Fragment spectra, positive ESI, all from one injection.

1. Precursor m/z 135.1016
135.1019; I=100 precursor
89.0584; I=71 C4H9O2+ (loss of C2H6O)
117.0929; I=13
77.0573; I=12
117.1127; I=11
117.0283; I=9
114.9648; I=6
Interpretation: Likely formula C6H14O3 ([M+H]+, ion C6H15O3+). Class: Organooxygen compounds. Observed at 1.2 min.
Structure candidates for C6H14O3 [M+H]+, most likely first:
2-(2-Ethoxyethoxy)ethanol, CCOCCOCCO, p=0.39
other, p=0.61

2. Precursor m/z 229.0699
211.0605; I=100 C10H11O5+ (loss of H2O)
229.0700; I=71 precursor
193.0498; I=47 C10H9O4+ (loss of 2 H2O)
211.1153; I=30
149.0601; I=27 C9H9O2+ (loss of CH4O4)
171.0640; I=21 C8H11O4+ (loss of C2H2O2)
212.1414; I=18
123.0428; I=14 C7H7O2+ (loss of C3H6O4)
195.0640; I=12
116.0713; I=11
185.0759; I=11
151.1097; I=10
169.0967; I=10
147.0472; I=9
151.0426; I=9
200.0159; I=9
165.0526; I=9
151.0663; I=9
Interpretation: Composition C10H13O6+; not identified further. Observed at 1.7 min.

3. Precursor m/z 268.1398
103.0384; I=100 C4H7O3+ (loss of C6H15NO4)
233.1024; I=85 C10H17O6+ (loss of H2O + NH3)
251.1116; I=48 C10H19O7+ (loss of NH3)
147.0649; I=41 C6H11O4+ (loss of C4H11NO3)
163.0965; I=36 C7H15O4+ (loss of C3H7NO3)
209.1045; I=23
205.1068; I=19 C9H17O5+ (loss of CH5NO2)
175.0971; I=14 C8H15O4+ (loss of C2H7NO3)
87.0439; I=13 C4H7O2+ (loss of C6H15NO5)
249.1372; I=7
191.0913; I=7 C8H15O5+ (loss of C2H7NO2)
195.1263; I=7
119.0708; I=7 C5H11O3+ (loss of C5H11NO4)
89.0604; I=6 C4H9O2+ (loss of C6H13NO5)
107.0697; I=5 C4H11O3+ (loss of C6H11NO4)
253.1635; I=5
135.0780; I=4
104.0399; I=4
Interpretation: Likely formula C10H18O7 ([M+NH4]+, ion C10H22NO7+). Class: Carboxylic acids and derivatives. Observed at 2.2 min.

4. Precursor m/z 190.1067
173.0799; I=100 C8H13O4+ (loss of NH3)
103.0390; I=98 C4H7O3+ (loss of C4H9NO)
155.0698; I=39 C8H11O3+ (loss of H2O + NH3)
153.0537; I=23
127.0739; I=23
95.0873; I=14
174.0837; I=13
174.1185; I=12
173.1377; I=12
113.0572; I=12
185.0247; I=11
79.0639; I=11
111.0526; I=10
173.1181; I=10
109.0637; I=9 C7H9O+ (loss of CH7NO3)
149.1094; I=9
100.0754; I=9 C5H10NO+ (loss of C3H6O3)
90.0903; I=8 C4H12NO+ (loss of C4H4O3)
Interpretation: Composition C8H16NO4+; not identified further. Observed at 2.2 min.

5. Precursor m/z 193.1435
117.0908; I=100 C6H13O2+ (loss of C3H8O2)
193.1438; I=49 precursor
118.0929; I=12
175.1321; I=9 C9H19O3+ (loss of H2O)
135.1024; I=5 C6H15O3+ (loss of C3H6O)
Interpretation: Likely formula C9H20O4 ([M+H]+, ion C9H21O4+). Class: Organooxygen compounds. Observed at 2.3 min.

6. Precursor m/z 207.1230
131.0702; I=100 C6H11O3+ (loss of C3H8O2)
103.0752; I=29 C5H11O2+ (loss of C4H8O3)
117.0901; I=10 C6H13O2+ (loss of C3H6O3)
161.1196; I=9
207.1247; I=7 precursor
132.0729; I=5
Interpretation: Likely formula C9H18O5 ([M+H]+, ion C9H19O5+). Observed at 2.3 min.
Structure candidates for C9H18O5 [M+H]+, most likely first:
2-(2-hydroxypropoxy)propyl 2-hydroxypropanoate, CC(O)COC(C)COC(=O)C(C)O, p=0.17
CC(O)COCC(C)OC(=O)C(C)O (in silico), p=0.03
CC(O)COC(C)COC(C)C(=O)O (in silico), p=0.03
other, p=0.77

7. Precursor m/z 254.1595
237.1340; I=100 C10H21O6+ (loss of NH3)
117.0917; I=25 C6H13O2+ (loss of C4H11NO4)
103.0382; I=17 C4H7O3+ (loss of C6H17NO3)
121.0504; I=13 C4H9O4+ (loss of C6H15NO2)
238.1396; I=13
219.1262; I=6
Interpretation: Composition C10H24NO6+; not identified further. This ion alone may not settle the call. Observed at 2.3 min.

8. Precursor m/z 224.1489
207.1221; I=100 C9H19O5+ (loss of NH3)
131.0696; I=85 C6H11O3+ (loss of C3H11NO2)
161.1171; I=28 C8H17O3+ (loss of CH5NO2)
189.1102; I=9
103.0749; I=8 C5H11O2+ (loss of C4H11NO3)
224.1498; I=7 precursor
208.1273; I=6
135.1010; I=5 C6H15O3+ (loss of C3H7NO2)
132.0727; I=5
Interpretation: Likely formula C9H18O5 ([M+NH4]+, ion C9H22NO5+). Observed at 2.3 min.

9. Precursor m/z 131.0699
131.0699; I=100 precursor
103.0748; I=21 C5H11O2+ (loss of CO)
85.0657; I=21 C5H9O+ (loss of CH2O2)
113.0629; I=8
86.0668; I=6
113.9598; I=5
Interpretation: Likely formula C6H10O3 ([M+H]+, ion C6H11O3+). Observed at 2.3 min.

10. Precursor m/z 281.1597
103.0395; I=100 C4H7O3+ (loss of C8H18O4)
165.0759; I=65 C6H13O5+ (loss of C6H12O2)
147.0657; I=58 C6H11O4+ (loss of C6H14O3)
281.1591; I=53 precursor
117.0905; I=52 C6H13O2+ (loss of C6H12O5)
247.1190; I=31 C11H19O6+ (loss of CH6O)
119.0697; I=29 C5H11O3+ (loss of C7H14O4)
223.1187; I=21 C9H19O6+ (loss of C3H6O)
107.0711; I=19 C4H11O3+ (loss of C8H14O4)
205.1093; I=15
117.0543; I=11 C5H9O3+ (loss of C7H16O4)
265.1310; I=11
263.1514; I=8
262.1434; I=7
166.0793; I=7
161.1170; I=7 C8H17O3+ (loss of C4H8O4)
118.0938; I=6
104.0456; I=6
Interpretation: Likely formula C12H24O7 ([M+H]+, ion C12H25O7+). Class: Carboxylic acids and derivatives. Observed at 2.5 min.

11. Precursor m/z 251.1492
117.0545; I=100 C5H9O3+ (loss of C6H14O3)
251.1484; I=71 precursor
117.0918; I=52 C6H13O2+ (loss of C5H10O4)
135.0653; I=24 C5H11O4+ (loss of C6H12O2)
175.0964; I=18 C8H15O4+ (loss of C3H8O2)
131.0700; I=11 C6H11O3+ (loss of C5H12O3)
118.0938; I=11
233.1355; I=9
193.1055; I=9 C8H17O5+ (loss of C3H6O)
103.0759; I=7 C5H11O2+ (loss of C6H12O4)
147.1005; I=5 C7H15O3+ (loss of C4H8O3)
99.0821; I=4
135.1008; I=4 C6H15O3+ (loss of C5H8O3)
Interpretation: Likely formula C11H22O6 ([M+H]+, ion C11H23O6+). Observed at 2.6 min.

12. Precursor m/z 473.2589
473.2582; I=100
133.0865; I=62 C6H13O3+
103.0397; I=48 C4H7O3+
177.1128; I=33 C8H17O4+
235.1200; I=21
89.0595; I=18 C4H9O2+
411.2216; I=16 C18H35O10+ (loss of C2H6O2)
147.0674; I=15
279.1443; I=14 C12H23O7+ (loss of C8H18O5)
429.2336; I=11 C18H37O11+ (loss of C2H4O)
99.0461; I=11
457.2292; I=11 C19H37O12+ (loss of CH4)
175.0950; I=10 C8H15O4+
117.0568; I=10
459.2719; I=10
131.0715; I=9
239.1487; I=9 C10H23O6+
471.2527; I=8
Interpretation: Composition C20H41O12+; not identified further. Observed at 2.8 min.

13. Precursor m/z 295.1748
103.0392; I=100 C4H7O3+ (loss of C9H20O4)
117.0912; I=98 C6H13O2+ (loss of C7H14O5)
295.1749; I=57 precursor
121.0491; I=57 C4H9O4+ (loss of C9H18O3)
179.0917; I=35 C7H15O5+ (loss of C6H12O2)
175.1329; I=30 C9H19O3+ (loss of C4H8O4)
237.1337; I=15 C10H21O6+ (loss of C3H6O)
161.0807; I=15 C7H13O4+ (loss of C6H14O3)
117.0539; I=14 C5H9O3+ (loss of C8H18O4)
103.0734; I=8
277.1792; I=7
131.0702; I=7 C6H11O3+ (loss of C7H16O4)
133.0874; I=7
118.0987; I=6
115.0752; I=6 C6H11O2+ (loss of C7H16O5)
176.1395; I=6
162.0852; I=5
175.0997; I=5
Interpretation: Likely formula C13H26O7 ([M+H]+, ion C13H27O7+). Observed at 2.8 min.

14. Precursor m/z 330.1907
330.1905; I=100 precursor
259.1157; I=10 C12H19O6+ (loss of C4H9N)
312.1792; I=8 C16H26NO5+ (loss of H2O)
294.1690; I=5 C16H24NO4+ (loss of 2 H2O)
149.0586; I=5 C9H9O2+ (loss of C7H19NO4)
208.1328; I=4 C12H18NO2+ (loss of C4H10O4)
132.0647; I=2 C5H10NO3+ (loss of C11H18O3)
198.1472; I=2 C11H20NO2+ (loss of C5H8O4)
260.1185; I=2
313.1866; I=1 C16H27NO5+•
284.1891; I=1
190.1209; I=1
273.1318; I=1 C13H21O6+ (loss of C3H7N)
226.1422; I=1 C12H20NO3+ (loss of C4H8O3)
302.1965; I=1 C15H28NO5+ (loss of CO)
180.1384; I=1 C11H18NO+ (loss of C5H10O5)
209.1375; I=1
163.1148; I=1
Interpretation: Likely formula C16H27NO6 ([M+H]+, ion C16H28NO6+). Observed at 2.9 min.

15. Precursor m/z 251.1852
251.1852; I=100 precursor
117.0907; I=81 C6H13O2+ (loss of C6H14O3)
175.1332; I=25 C9H19O3+ (loss of C3H8O2)
135.1014; I=11 C6H15O3+ (loss of C6H12O2)
118.0953; I=4
193.1440; I=4 C9H21O4+ (loss of C3H6O)
99.0804; I=3 C6H11O+ (loss of C6H16O4)
Interpretation: Likely formula C12H26O5 ([M+H]+, ion C12H27O5+). Class: Organooxygen compounds. Observed at 2.9 min.
Structure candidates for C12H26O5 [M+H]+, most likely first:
CC(O)COCC(C)OC(C)COCC(C)O, p=0.29
Tetrapropylene glycol, CC(O)COC(C)COC(C)COC(C)CO, p=0.18
CC(O)COC(C)COCC(C)OCC(C)O, p=0.17
1-[2-[2-(2-hydroxypropoxy)propoxy]propoxy]propan-2-ol, CC(O)COCC(C)OCC(C)OCC(C)O, p=0.09
3-[3-[3-(3-hydroxypropoxy)propoxy]propoxy]propan-1-ol, OCCCOCCCOCCCOCCCO, p=0.09
other, p=0.18

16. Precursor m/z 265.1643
131.0699; I=100 C6H11O3+ (loss of C6H14O3)
265.1650; I=48 precursor
117.0895; I=15
189.1122; I=11 C9H17O4+ (loss of C3H8O2)
103.0749; I=10 C5H11O2+ (loss of C7H14O4)
175.1331; I=8 C9H19O3+ (loss of C3H6O3)
219.1586; I=7 C11H23O4+ (loss of CH2O2)
132.0747; I=6
135.1018; I=5 C6H15O3+ (loss of C6H10O3)
Interpretation: Composition C12H25O6+; not identified further. Observed at 2.9 min.

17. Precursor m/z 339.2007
117.0908; I=100 C6H13O2+
103.0385; I=48 C4H7O3+
223.1175; I=40 C9H19O6+ (loss of C6H12O2)
339.2014; I=36 precursor
175.1320; I=35 C9H19O3+ (loss of C6H12O5)
165.0754; I=31 C6H13O5+ (loss of C9H18O3)
119.0700; I=27 C5H11O3+
147.0652; I=22 C6H11O4+ (loss of C9H20O4)
205.1074; I=21 C9H17O5+ (loss of C6H14O3)
117.0548; I=13 C5H9O3+
118.0952; I=12
161.0812; I=10 C7H13O4+ (loss of C8H18O4)
191.1235; I=9
177.1114; I=9 C8H17O4+ (loss of C7H14O4)
281.1617; I=8
131.0679; I=7
224.1232; I=7
337.1065; I=7
Interpretation: Likely formula C15H30O8 ([M+H]+, ion C15H31O8+). Observed at 3.0 min.

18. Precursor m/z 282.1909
265.1646; I=100 C12H25O6+ (loss of NH3)
131.0702; I=69 C6H11O3+ (loss of C6H17NO3)
266.1684; I=17
189.1112; I=8 C9H17O4+ (loss of C3H11NO2)
103.0751; I=7 C5H11O2+ (loss of C7H17NO4)
117.0896; I=4
Interpretation: Likely formula C12H24O6 ([M+NH4]+, ion C12H28NO6+). Observed at 3.0 min.
Structure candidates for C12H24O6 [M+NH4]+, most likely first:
CC(O)COC(C)COC(C)COC(C)C(=O)O (in silico), p=0.14
other, p=0.86

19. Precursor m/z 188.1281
171.1011; I=100 C9H15O3+ (loss of NH3)
143.1072; I=33 C8H15O2+ (loss of CH3NO)
153.0905; I=30 C9H13O2+ (loss of H2O + NH3)
125.0961; I=28 C8H13O+ (loss of CH5NO2)
83.0490; I=17 C5H7O+ (loss of C4H11NO2)
97.0996; I=17
141.0921; I=16 C8H13O2+ (loss of CH5NO)
169.0849; I=15
151.0732; I=13
139.1168; I=11
101.0570; I=11
81.0695; I=11 C6H9+ (loss of C3H9NO3)
83.0852; I=10 C6H11+ (loss of C3H7NO3)
142.0862; I=9 C7H12NO2+ (loss of C2H6O)
123.1190; I=8
88.0407; I=7
144.1165; I=7
154.0781; I=7
Interpretation: Composition C9H18NO3+; not identified further. Observed at 3.0 min.

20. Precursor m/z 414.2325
103.0389; I=100 C4H7O3+
279.1441; I=76 C12H23O7+ (loss of C5H13NO3)
414.2359; I=48 precursor
235.1180; I=39 C10H19O6+ (loss of C7H17NO4)
397.2077; I=33 C17H33O10+ (loss of NH3)
191.0913; I=32 C8H15O5+
351.2023; I=30 C16H31O8+ (loss of CH5NO2)
379.1941; I=25 C17H31O9+ (loss of H2O + NH3)
297.1552; I=22 C12H25O8+ (loss of C5H11NO2)
147.0651; I=21 C6H11O4+
253.1295; I=20 C10H21O7+ (loss of C7H15NO3)
133.0853; I=11 C6H13O3+
398.2143; I=8
298.1574; I=7
321.1963; I=7
280.1470; I=6
131.0702; I=6 C6H11O3+
127.0718; I=6
Interpretation: Likely formula C17H32O10 ([M+NH4]+, ion C17H36NO10+). Class: Carboxylic acids and derivatives. Observed at 3.1 min.

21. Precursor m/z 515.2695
103.0394; I=100 C4H7O3+
439.2521; I=59 C20H39O10+ (loss of C2H4O3)
469.2710; I=23
147.0650; I=19 C6H11O4+
133.0871; I=18
235.1171; I=15 C10H19O6+
279.1434; I=14 C12H23O7+
191.0920; I=14 C8H15O5+
411.2207; I=13 C18H35O10+ (loss of C4H8O3)
440.2654; I=12
177.1098; I=12
515.2618; I=12
451.2523; I=11 C21H39O10+ (loss of CH2O2 + H2O)
497.2585; I=11 C22H41O12+ (loss of H2O)
383.2229; I=10
470.2687; I=10
429.2375; I=10
113.0615; I=10
Interpretation: Likely formula C22H42O13 ([M+H]+, ion C22H43O13+). Observed at 3.1 min.

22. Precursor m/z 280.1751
263.1487; I=100 C12H23O6+ (loss of NH3)
99.0791; I=35 C6H11O+ (loss of C6H15NO5)
205.1070; I=32 C9H17O5+ (loss of C3H9NO)
165.0767; I=26 C6H13O5+ (loss of C6H13NO)
264.1517; I=21
103.0389; I=20 C4H7O3+ (loss of C8H19NO3)
147.0656; I=17 C6H11O4+ (loss of C6H15NO2)
143.1060; I=9 C8H15O2+ (loss of C4H11NO4)
280.1754; I=7 precursor
206.1109; I=6
119.0700; I=5 C5H11O3+ (loss of C7H15NO3)
87.0427; I=5
143.0758; I=4
Interpretation: Likely formula C12H22O6 ([M+NH4]+, ion C12H26NO6+). Observed at 3.2 min.

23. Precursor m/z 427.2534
117.0914; I=100 C6H13O2+
103.0394; I=97 C4H7O3+
253.1283; I=95 C10H21O7+ (loss of C9H18O3)
175.1322; I=74 C9H19O3+
311.1678; I=73 C13H27O8+ (loss of C6H12O2)
427.2548; I=54 precursor
235.1177; I=52 C10H19O6+ (loss of C9H20O4)
133.0855; I=44 C6H13O3+
207.1241; I=38 C9H19O5+
369.2131; I=24 C16H33O9+ (loss of C3H6O)
254.1351; I=22
147.0638; I=22 C6H11O4+
121.0871; I=20 C5H13O3+
293.1571; I=19 C13H25O7+ (loss of C6H14O3)
425.1623; I=16
177.1116; I=15 C8H17O4+
410.2703; I=14
413.2685; I=14
Interpretation: Likely formula C19H38O10 ([M+H]+, ion C19H39O10+). Observed at 3.2 min.

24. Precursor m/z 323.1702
131.0701; I=100 C6H11O3+ (loss of C8H16O5)
103.0749; I=15 C5H11O2+
117.0546; I=14 C5H9O3+
189.1118; I=12 C9H17O4+ (loss of C5H10O4)
132.0753; I=7
321.1378; I=5
323.1738; I=5
135.0636; I=5
309.1942; I=4
Interpretation: Composition C14H27O8+; not identified further. This ion alone may not settle the call. Observed at 3.2 min.

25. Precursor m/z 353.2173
117.0911; I=100 C6H13O2+
103.0390; I=50 C4H7O3+
175.1334; I=45 C9H19O3+ (loss of C7H14O5)
353.2190; I=43 precursor
117.0551; I=18 C5H9O3+
237.1345; I=14 C10H21O6+ (loss of C6H12O2)
219.1225; I=13 C10H19O5+ (loss of C6H14O3)
103.0747; I=11 C5H11O2+
133.0860; I=10 C6H13O3+
161.0807; I=9 C7H13O4+ (loss of C9H20O4)
131.0712; I=7 C6H11O3+
233.1748; I=7 C12H25O4+ (loss of C4H8O4)
177.1139; I=7
191.0895; I=6
179.0907; I=6 C7H15O5+ (loss of C9H18O3)
295.1798; I=6
176.1368; I=5
115.0766; I=5
Interpretation: Likely formula C16H32O8 ([M+H]+, ion C16H33O8+). Observed at 3.3 min.

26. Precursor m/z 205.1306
205.1306; I=100 precursor
178.1198; I=12 C9H17NNaO+ (loss of HCN)
189.1123; I=3
187.0798; I=3
196.1305; I=3
99.0815; I=2 C6H11O+ (loss of C4H7N2Na)
107.0885; I=2
107.0488; I=2 C7H7O+ (loss of C3H11N2Na)
189.0511; I=2
110.0670; I=2
171.1000; I=2
97.0622; I=2 C4H10NaO+ (loss of C6H8N2)
188.0824; I=2
143.1069; I=1
128.0592; I=1
193.0766; I=1
169.1358; I=1
187.1653; I=1
Interpretation: Likely formula C10H18N2O ([M+Na]+, ion C10H18N2NaO+). This ion alone may not settle the call. Observed at 3.3 min.

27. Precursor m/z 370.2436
353.2164; I=100 C16H33O8+ (loss of NH3)
175.1320; I=32 C9H19O3+ (loss of C7H17NO5)
117.0901; I=29 C6H13O2+
354.2207; I=14
237.1342; I=11 C10H21O6+ (loss of C6H15NO2)
370.2441; I=10 precursor
103.0394; I=9 C4H7O3+
117.0541; I=7 C5H9O3+
233.1725; I=7
219.1220; I=6
133.0858; I=5 C6H13O3+
Interpretation: Likely formula C16H32O8 ([M+NH4]+, ion C16H36NO8+). Observed at 3.3 min.

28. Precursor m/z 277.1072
259.0958; I=100 C15H15O4+ (loss of H2O)
277.1082; I=88 precursor
217.0860; I=72 C13H13O3+ (loss of C2H4O2)
121.0283; I=72 C7H5O2+ (loss of C8H12O3)
231.1023; I=45 C14H15O3+ (loss of CH2O2)
189.0911; I=23 C12H13O2+ (loss of C3H4O3)
123.0440; I=22 C7H7O2+ (loss of C8H10O3)
183.0647; I=21 C9H11O4+ (loss of C6H6O)
260.1003; I=20
171.0805; I=18 C12H11O+ (loss of C3H6O4)
213.0899; I=14 C14H13O2+ (loss of CH2O2 + H2O)
161.0964; I=13 C11H13O+ (loss of C4H4O4)
121.0637; I=12 C8H9O+ (loss of C7H8O4)
135.0801; I=8 C9H11O+ (loss of C6H6O4)
173.0986; I=6
243.1227; I=6
122.0307; I=5
232.1091; I=5
Interpretation: Likely formula C15H16O5 ([M+H]+, ion C15H17O5+). Observed at 3.4 min.

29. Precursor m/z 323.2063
131.0701; I=100 C6H11O3+ (loss of C9H20O4)
323.2068; I=18 precursor
117.0903; I=13 C6H13O2+
189.1111; I=10 C9H17O4+ (loss of C6H14O3)
103.0748; I=10 C5H11O2+
309.2253; I=10
132.0743; I=9
175.1330; I=6 C9H19O3+ (loss of C6H12O4)
115.0739; I=4
Interpretation: Likely formula C15H30O7 ([M+H]+, ion C15H31O7+). Observed at 3.4 min.
Structure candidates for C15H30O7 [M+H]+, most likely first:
CC(O)COC(C)COC(C)COC(C)COC(C)C(=O)O (in silico), p=0.15
CC(O)COC(C)COC(C)COC(C)COCCC(=O)O, p=0.03
other, p=0.82

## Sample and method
Mass spectrometer: maXis
Run type: blank
Study: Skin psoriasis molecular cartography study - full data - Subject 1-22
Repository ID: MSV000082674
